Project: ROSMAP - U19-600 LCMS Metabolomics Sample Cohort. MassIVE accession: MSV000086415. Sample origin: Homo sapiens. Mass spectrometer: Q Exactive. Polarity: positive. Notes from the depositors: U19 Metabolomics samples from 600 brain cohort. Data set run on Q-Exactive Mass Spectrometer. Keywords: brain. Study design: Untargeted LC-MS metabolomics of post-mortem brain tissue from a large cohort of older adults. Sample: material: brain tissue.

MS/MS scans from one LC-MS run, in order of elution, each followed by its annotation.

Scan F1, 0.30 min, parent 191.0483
strong (>30%): 88.022 [C3H6NS+]
medium (5-30%): 76.040 [C2H6NO2+] 130.050 [C5H8NO3+ loss of CH3NS] 191.048 [precursor] 76.022 [C2H6NS+] 174.022 [C6H8NO3S+ loss of NH3]
weak (<5%): 84.045 [C4H6NO+] 132.065 89.025 128.951 146.081 116.071 86.061 102.055 90.018 144.102 146.027 148.060 58.996 174.149 87.045 98.060
Best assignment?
Likely formula C6H10N2O3S ([M+H]+, ion C6H11N2O3S+).
Ranked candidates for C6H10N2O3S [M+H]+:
2-[[(4R)-1,3-thiazolidine-4-carbonyl]amino]acetic acid, O=C(O)CNC(=O)C1CSCN1 (in silico), p=19%
not listed, p=81%

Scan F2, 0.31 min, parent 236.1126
strong (>30%): 218.102 [C9H16NO5+ loss of H2O] 87.045 [C4H7O2+] 192.981 97.029 [C5H5O2+] 200.092 [C9H14NO4+ loss of 2 H2O]
medium (5-30%): 137.046 182.081 [C9H12NO3+ loss of 3 H2O] 86.061 [C4H8NO+] 192.065 147.011 122.027 128.071 [C6H10NO2+] 174.076 [C7H12NO4+ loss of C2H6O2] 170.081 [C8H12NO3+ loss of CH6O3] 115.039 [C5H7O3+] 88.040 [C3H6NO2+] 218.139 154.050 [C7H8NO3+ loss of C2H10O3] 208.975 98.060 [C5H8NO+] 188.092 [C8H14NO4+ loss of CH4O2] 236.113 [precursor]
What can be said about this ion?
The ion is C9H18NO6+.

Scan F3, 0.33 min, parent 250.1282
strong (>30%): 186.112 [C9H16NO3+ loss of CH2O2 + H2O] 232.118 [C10H18NO5+ loss of H2O] 129.102 169.061 74.061 [C3H8NO+] 84.081 [C5H10N+] 84.045 [C4H6NO+]
medium (5-30%): 214.107 [C10H16NO4+ loss of 2 H2O] 204.123 [C9H18NO4+ loss of CH2O2] 112.022 56.050 [C3H6N+] 72.081 [C4H10N+] 125.071 233.121 168.102 [C9H14NO2+ loss of CH6O4] 131.058 187.116 215.048 216.134 136.076 [C8H10NO+] 88.040 [C3H6NO2+] 130.105
What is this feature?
Likely formula C10H19NO6 ([M+H]+, ion C10H20NO6+).
Ranked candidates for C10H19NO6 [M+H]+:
CC(C)C(NCC(=O)C(O)C(O)CO)C(=O)O, p=23%
CC(C)C(NCC1(O)OCC(O)C1O)C(=O)O (in silico), p=4%
O=C(O)C1CCCN1CC(O)C(O)C(O)CO, p=4%
not listed, p=69%

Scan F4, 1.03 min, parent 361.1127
strong (>30%): 140.047 [C7H8O3+•] 155.070 [C8H11O3+] 199.060 [C9H11O5+]
medium (5-30%): 123.044 [C7H7O2+] 95.050 [C6H7O+] 181.049 [C9H9O4+] 200.063 156.074 141.050
weak (<5%): 85.029 74.061 328.027 350.027 291.108 167.034 242.745 108.971 105.891 63.974 342.268 137.941 229.768
Identity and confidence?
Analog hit: 1-O-(3,4,5-Trimethoxybenzoyl)-b-D-glucopyranoside | COc1cc(C(=O)OC2OC(CO)C(O)C(O)C2O)cc(OC)c1OC | [M+H]+ | delta -14.0157 | -CH2. Likely C15H20O10, observed as [M+H]+. The scaffold is a hypothesis.

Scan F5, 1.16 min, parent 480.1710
strong (>30%): 85.029 [C4H5O2+] 71.050 [C4H7O+] 129.055 [C6H9O3+]
medium (5-30%): 147.065 [C6H11O4+] 155.034 [C7H7O4+] 57.034 [C3H5O+] 83.050 [C5H7O+] 75.045 [C3H7O2+] 86.032
weak (<5%): 164.092 [C6H14NO4+] 97.029 [C5H5O2+] 111.044 [C6H7O2+] 127.039 [C6H7O3+] 137.023 145.049 72.053 130.058 390.844 166.061 268.702 188.091 466.564
Identity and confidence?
Likely formula C19H26O13 ([M+NH4]+, ion C19H30NO13+).
